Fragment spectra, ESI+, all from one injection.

dict(Id="F1", PrecursorMz=284.2957, PrecursorCharge="1+", peaks=[(81.0575, 3), (135.0855, 4), (196.2184, 4), (199.2216, 3), (200.1800, 5), (214.1623, 3), (225.0632, 5), (226.1467, 5), (238.2005, 3), (239.8859, 3), (242.2306, 5), (248.2385, 5), (249.2877, 32), (267.2680, 100, "C18H35O+ loss of NH3")])
-> The ion is C18H38NO+. Elutes at 35 s.

dict(Id="F2", PrecursorMz=648.3813, PrecursorCharge="1+", peaks=[(99.0442, 23, "C5H7O2+"), (111.0442, 17, "C6H7O2+"), (125.0600, 7, "C7H9O2+"), (131.0706, 11, "C6H11O3+"), (133.0862, 100, "C6H13O3+"), (155.0707, 30, "C8H11O3+"), (173.0813, 12, "C8H13O4+"), (175.0969, 8, "C8H15O4+"), (177.1126, 32, "C8H17O4+"), (199.0971, 8, "C10H15O4+"), (261.1339, 9, "C12H21O6+"), (287.1498, 7, "C14H23O6+"), (305.1601, 10, "C14H25O7+"), (631.3549, 16, "C28H55O15+ loss of NH3")])
-> C28H58NO15+; most likely C28H54O15 as [M+NH4]+. No structure assigned. Elutes at 137 s.

dict(Id="F3", PrecursorMz=692.4075, PrecursorCharge="1+", peaks=[(99.0443, 20, "C5H7O2+"), (111.0443, 17, "C6H7O2+"), (125.0600, 8, "C7H9O2+"), (131.0706, 10, "C6H11O3+"), (133.0863, 100, "C6H13O3+"), (155.0708, 29, "C8H11O3+"), (173.0815, 12, "C8H13O4+"), (175.0971, 8, "C8H15O4+"), (177.1127, 34, "C8H17O4+"), (199.0974, 8, "C10H15O4+"), (261.1341, 8, "C12H21O6+"), (287.1498, 7, "C14H23O6+"), (305.1607, 8, "C14H25O7+"), (675.3821, 12, "C30H59O16+ loss of NH3")])
-> Best ion formula, uncertain: C30H62NO16+. Elutes at 137 s.

dict(Id="F4", PrecursorMz=388.2550, PrecursorCharge="1+", peaks=[(131.0705, 2), (133.0862, 100, "C6H13O3+ (piece *CCOCCOCCO)"), (177.1126, 26, "C8H17O4+ (piece *CCOCCOCCOCCO)"), (221.1387, 3), (283.1755, 3), (327.2026, 3), (371.2283, 13, "C16H35O9+ loss of NH3")])
-> C16H34O9, seen as [M+NH4]+; assigned to Octaethylene glycol, OCCOCCOCCOCCOCCOCCOCCOCCO. Likely class: Organooxygen compounds. Elutes at 147 s.
Ranked candidates for C16H34O9 [M+NH4]+: 92% Octaethylene glycol, OCCOCCOCCOCCOCCOCCOCCOCCO | 8% none of these

dict(Id="F5", PrecursorMz=240.0694, PrecursorCharge="1+", peaks=[(150.0376, 3), (152.0170, 100, "C7H6NOS+ loss of C4H8O2"), (178.0328, 35, "C9H8NOS+ loss of C2H6O2"), (240.0701, 12, "precursor")])
-> Formula only (level 4): C11H13NO3S, [M+H]+. Elutes at 171 s.

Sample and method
Organism: Homo sapiens
Instrument: LTQ Orbitrap Velos
Preparation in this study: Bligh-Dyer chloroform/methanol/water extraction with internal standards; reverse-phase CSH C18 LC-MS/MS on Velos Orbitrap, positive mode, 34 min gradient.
Material: cells
Treatment: SARS-CoV-2 infection (USA-WA1/2020)
Strain: HEK293T-ACE2
Data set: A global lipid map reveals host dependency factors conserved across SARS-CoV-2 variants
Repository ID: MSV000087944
